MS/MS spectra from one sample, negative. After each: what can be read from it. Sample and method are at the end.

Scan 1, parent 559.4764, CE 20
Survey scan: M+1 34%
Dominant: 559.4737 [C36H63O4- (precursor)]
Intermediate: 515.4860 [C35H63O2-] / 516.4921
Minor: 125.0241 [C6H5O3-] / 445.9307 / 449.4778 / 451.4443 / 473.4678 [C33H61O-] / 475.4485 [C32H59O2-] / 475.4858 [C33H63O-] / 491.4525 / 516.4671 / 517.5030 / 541.4516
Best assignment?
Likely formula C36H64O4 ([M-H]-, ion C36H63O4-). Class: Organooxygen compounds. Estimated probability 0.97. RT 368 s.

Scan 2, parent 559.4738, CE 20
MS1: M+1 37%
Dominant: 559.4748 [C36H63O4- (precursor)]
Intermediate: 515.4849 [C35H63O2-] / 516.4922
Minor: 122.0366 / 125.0258 / 151.0030 / 473.4758 / 474.4868 / 475.4516 [C32H59O2-] / 476.4513 / 499.9517 / 517.4802 / 517.5133 / 518.5059 / 541.4635 [C36H61O3-]
What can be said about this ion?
Likely formula C36H64O4 ([M-H]-, ion C36H63O4-). Class: Organooxygen compounds. Estimated probability 0.98. RT 366 s.

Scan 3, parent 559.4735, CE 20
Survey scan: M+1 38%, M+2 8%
Dominant: 559.4747 [C36H63O4- (precursor)]
Intermediate: 515.4825 [C35H63O2-] / 516.4902
Minor: 122.0402 / 125.0234 [C6H5O3-] / 151.0033 / 452.4467 / 473.4782 / 475.4610 / 476.4607 / 517.4789 / 541.4573 [C36H61O3-]
What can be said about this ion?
Likely formula C36H64O4 ([M-H]-, ion C36H63O4-). Class: Organooxygen compounds. Estimated probability 0.96. RT 362 s.

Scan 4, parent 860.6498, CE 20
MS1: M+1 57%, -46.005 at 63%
Dominant: 814.6442 [C46H88NO10-] / 815.6455
Minor: 100.9301 / 101.0235 / 113.0250 [C5H5O3-] / 161.0439 / 179.0460 / 179.0588 / 264.8838 / 356.3265 / 410.3771 [C29H48N-] / 463.2820 [C30H39O4-] / 634.6082 / 653.6030 [C41H81O5-] / 755.4188 / 814.5721 / 815.0386 / 815.2136 / 816.6143 [C45H86NO11-] / 816.6572 [C46H90NO10-] / 817.6501 / 819.7441
Annotation?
Composition C47H90NO12-; not identified further. Class: Sphingolipids. Estimated probability 0.96. RT 288 s.

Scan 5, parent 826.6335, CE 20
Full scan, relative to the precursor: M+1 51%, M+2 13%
Dominant: 279.2339 [C18H31O2-] / 826.6360 [C47H89NO8P- (precursor)]
Intermediate: 280.2370 / 367.3450 / 367.3660 / 564.4078
Minor: 196.0461 / 281.2478 [C18H33O2-] / 368.3635
What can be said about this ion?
Likely formula C47H90NO8P ([M-H]-, ion C47H89NO8P-). Class: Glycerophospholipids. Estimated probability 0.93. RT 364 s.

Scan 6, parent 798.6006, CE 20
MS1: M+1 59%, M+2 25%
Dominant: 279.2327 [C18H31O2-] / 339.3293 / 798.5965 [C45H85NO8P- (precursor)]
Intermediate: 280.2337 / 339.3776
Minor: 197.0448 / 280.2669 / 281.2426 / 340.3362 / 382.3882
What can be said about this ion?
Likely formula C45H86NO8P ([M-H]-, ion C45H85NO8P-). Class: Glycerophospholipids. Estimated probability 0.99. RT 334 s.

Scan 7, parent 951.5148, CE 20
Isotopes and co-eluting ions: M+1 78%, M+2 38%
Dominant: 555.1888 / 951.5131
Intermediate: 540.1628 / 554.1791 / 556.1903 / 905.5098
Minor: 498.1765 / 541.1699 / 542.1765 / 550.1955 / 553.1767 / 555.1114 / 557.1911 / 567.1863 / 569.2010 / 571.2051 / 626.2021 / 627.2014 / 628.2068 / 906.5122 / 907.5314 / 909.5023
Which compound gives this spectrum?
Unassigned. RT 284 s.

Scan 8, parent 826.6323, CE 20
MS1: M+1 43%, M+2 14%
Dominant: 279.2314 [C18H31O2-]
Intermediate: 280.2363 / 367.3602 [C24H47O2-] / 826.6349 [C47H89NO8P- (precursor)]
Minor: 281.2369 / 368.3640 / 564.4028 [C29H59NO7P-]
Best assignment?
Level 3: PE 18:2_24:0 | C47H90NO8P | [M-H]-. RT 360 s.

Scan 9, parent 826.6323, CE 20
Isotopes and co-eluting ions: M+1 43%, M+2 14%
Dominant: 279.2336 [C18H31O2-] / 367.3563 [C24H47O2-] / 826.6356 [C47H89NO8P- (precursor)]
Intermediate: 280.2359 / 368.3576
Minor: 140.0116 / 279.3485 / 281.2434 / 564.3922 / 565.4012
Identity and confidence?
Level 3: PE 18:2_24:0 | C47H90NO8P | [M-H]-. RT 360 s.

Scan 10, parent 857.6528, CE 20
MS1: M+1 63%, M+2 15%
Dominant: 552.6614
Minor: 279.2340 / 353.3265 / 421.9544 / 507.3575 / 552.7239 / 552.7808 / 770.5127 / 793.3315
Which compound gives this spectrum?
No confident match or formula. RT 351 s.

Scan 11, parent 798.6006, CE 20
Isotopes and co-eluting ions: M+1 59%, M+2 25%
Dominant: 279.2315 [C18H31O2-]
Intermediate: 280.2358 / 339.3299 / 798.6044 [C45H85NO8P- (precursor)]
Minor: 140.0128 / 196.0401 / 255.2238 / 340.3326 / 518.3904
What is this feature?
Likely formula C45H86NO8P ([M-H]-, ion C45H85NO8P-). Class: Glycerophospholipids. Estimated probability 0.99. RT 333 s.

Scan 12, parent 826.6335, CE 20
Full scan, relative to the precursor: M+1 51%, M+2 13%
Dominant: 279.2322 [C18H31O2-] / 367.3581 [C24H47O2-] / 826.6406
Intermediate: 279.2077 [C14H32O3P-] / 280.2401
Minor: 196.0277 / 368.3651 / 371.0065 / 458.2160 / 564.4067 [C29H59NO7P-]
Which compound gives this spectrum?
Level 3: PE 18:2_24:0 | C47H90NO8P | [M-H]-. RT 364 s.

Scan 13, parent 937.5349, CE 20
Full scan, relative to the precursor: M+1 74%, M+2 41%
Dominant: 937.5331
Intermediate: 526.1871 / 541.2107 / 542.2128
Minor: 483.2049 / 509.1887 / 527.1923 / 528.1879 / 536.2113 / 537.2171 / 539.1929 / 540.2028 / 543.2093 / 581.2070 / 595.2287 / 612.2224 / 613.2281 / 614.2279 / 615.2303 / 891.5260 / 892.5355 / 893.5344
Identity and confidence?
No annotation. RT 314 s.

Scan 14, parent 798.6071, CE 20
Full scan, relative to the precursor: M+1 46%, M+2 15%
Dominant: 279.2324 [C18H31O2-]
Intermediate: 280.2340 / 339.3296 / 798.6033 [C45H85NO8P- (precursor)]
Minor: 140.0054 / 340.3337 / 458.2688 / 495.2464 / 536.3806 / 537.3704
What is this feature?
Likely formula C45H86NO8P ([M-H]-, ion C45H85NO8P-). Class: Glycerophospholipids. Estimated probability 0.99. RT 332 s.

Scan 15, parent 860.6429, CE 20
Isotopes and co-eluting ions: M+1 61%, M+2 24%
Dominant: 814.6444 [C46H88NO10-] / 815.6431
Intermediate: 101.0213 / 410.3761 [C29H48N-] / 599.1388
Minor: 243.9809 / 371.0845 / 379.0702 / 826.6283
Annotation?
Likely formula C46H89NO10 ([M+HCOO]-, ion C47H90NO12-). Class: Sphingolipids. Estimated probability 0.93. RT 287 s.

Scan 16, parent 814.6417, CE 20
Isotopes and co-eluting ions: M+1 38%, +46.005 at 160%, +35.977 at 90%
Dominant: 410.3654 [C25H48NO3-] / 814.6398 [C46H88NO10- (precursor)]
Intermediate: 101.0244 [C4H5O3-] / 113.0231 [C5H5O3-] / 119.0371 / 179.0574 / 309.3149 [C21H41O-] / 355.3225 [C22H43O3-] / 411.3705 / 652.5848 [C40H78NO5-]
Minor: 131.0370 / 143.0326 / 161.0490 / 253.2150 / 356.3287 / 392.3544 [C25H46NO2-] / 398.3566 / 410.6949 / 634.5747 [C40H76NO4-] / 635.5906 / 653.5427 / 736.7334
Which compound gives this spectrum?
Likely formula C46H89NO10 ([M-H]-, ion C46H88NO10-). Class: Sphingolipids. Estimated probability 0.95. RT 288 s.

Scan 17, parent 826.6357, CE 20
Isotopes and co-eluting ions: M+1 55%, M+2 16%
Dominant: 279.2343 [C18H31O2-] / 826.6313 [C47H89NO8P- (precursor)]
Intermediate: 280.2346 / 367.3571 [C24H47O2-]
Minor: 277.2221 / 368.3653 / 564.4066
Identity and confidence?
[M-H]- of PE 18:2_24:0, C47H90NO8P (rule-based lipid annotation). RT 365 s.

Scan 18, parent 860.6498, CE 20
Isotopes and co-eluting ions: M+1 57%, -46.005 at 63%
Dominant: 814.6361 [C46H88NO10-]
Intermediate: 410.3637 [C25H48NO3-] / 652.5697 / 671.5042 [C38H71O9-] / 797.5612 / 815.6572
Minor: 113.0158 / 168.0373 / 312.3052 / 411.3510 / 476.2923 / 772.6088 / 816.6385
Identity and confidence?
Composition C47H90NO12-; not identified further. Class: Sphingolipids. Estimated probability 1.00. RT 288 s.

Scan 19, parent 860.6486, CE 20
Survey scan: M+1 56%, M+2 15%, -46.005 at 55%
Dominant: 814.6358 [C46H88NO10-]
Intermediate: 815.6376 / 815.6825
Minor: 101.0249 / 119.0355 / 179.0549 / 337.3259 / 410.3543 / 445.2797 / 652.5916 [C40H78NO5-] / 741.5092 / 816.6207 / 816.6686 / 854.0007
Identity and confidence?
Composition C47H90NO12-; not identified further. Class: Sphingolipids. Estimated probability 0.96. RT 289 s.

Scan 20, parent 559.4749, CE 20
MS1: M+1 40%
Dominant: 559.4733 [C36H63O4- (precursor)]
Intermediate: 515.4862 [C35H63O2-] / 516.4921
Minor: 125.0225 / 473.4716 [C33H61O-] / 474.4902 / 475.4507 [C32H59O2-] / 476.4572 / 477.4581 / 517.4916 / 541.4500
What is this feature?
Likely formula C36H64O4 ([M-H]-, ion C36H63O4-). Class: Organooxygen compounds. Estimated probability 0.99. RT 364 s.

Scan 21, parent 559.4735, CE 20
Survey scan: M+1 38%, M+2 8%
Dominant: 559.4734 [C36H63O4- (precursor)]
Intermediate: 515.4850 [C35H63O2-] / 516.4864
Minor: 122.0371 / 125.0276 / 473.4728 [C33H61O-] / 474.4677 / 475.4559 / 475.5480 / 476.4485 / 517.4904 / 542.4658
What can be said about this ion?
Likely formula C36H64O4 ([M-H]-, ion C36H63O4-). Class: Organooxygen compounds. Estimated probability 0.99. RT 363 s.

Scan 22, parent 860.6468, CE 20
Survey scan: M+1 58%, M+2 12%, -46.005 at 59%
Dominant: 814.6331 [C46H88NO10-] / 815.6431
Intermediate: 410.3476 / 462.3689 / 816.6568 [C46H90NO10-]
Minor: 101.0226 / 101.0291 / 113.1198 / 134.8892 / 141.0335 / 283.2625 [C18H35O2-] / 384.1801 [C22H26NO5-] / 553.1763 / 634.5892 [C44H76NO-] / 763.5146
Annotation?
Composition C47H90NO12-; not identified further. Class: Sphingolipids. Estimated probability 0.99. RT 290 s.

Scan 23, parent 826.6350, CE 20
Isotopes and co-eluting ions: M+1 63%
Dominant: 279.2336 [C18H31O2-] / 367.3589 [C24H47O2-] / 826.6322 [C47H89NO8P- (precursor)]
Intermediate: 280.2345
Minor: 196.0389 / 368.3495 / 368.3699 / 564.4064 [C29H59NO7P-]
Best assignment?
PE 18:2_24:0, C47H90NO8P, [M-H]-; phosphatidylethanolamine by its class-specific fragments. RT 362 s.

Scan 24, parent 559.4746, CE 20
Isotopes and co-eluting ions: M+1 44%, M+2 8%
Dominant: 559.4756 [C36H63O4- (precursor)]
Intermediate: 515.4855 [C35H63O2-] / 516.4871
Minor: 124.0655 / 125.0242 [C6H5O3-] / 150.9992 / 383.4601 / 473.4741 [C33H61O-] / 475.4488 [C32H59O2-] / 476.4580 / 515.6073 / 517.4937 / 524.5053 / 541.4614
What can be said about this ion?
Likely formula C36H64O4 ([M-H]-, ion C36H63O4-). Class: Organooxygen compounds. Estimated probability 0.98. RT 363 s.

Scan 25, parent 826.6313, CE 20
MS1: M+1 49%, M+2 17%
Dominant: 279.2332 [C18H31O2-] / 826.6373 [C47H89NO8P- (precursor)]
Intermediate: 280.2341 / 367.3576 [C24H47O2-] / 368.3665
Minor: 152.9852 / 281.2399 / 564.4053
What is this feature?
Level 3: PE 18:2_24:0 | C47H90NO8P | [M-H]-. RT 361 s.

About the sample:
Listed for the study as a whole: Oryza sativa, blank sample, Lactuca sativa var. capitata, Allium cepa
Mass spectrometer: Waters Xevo G2 Q-Tof
Run details: organism: Allium ampeloprasum; growth med: soil (promix and vermiculite); tissue: leaf, stem
Study: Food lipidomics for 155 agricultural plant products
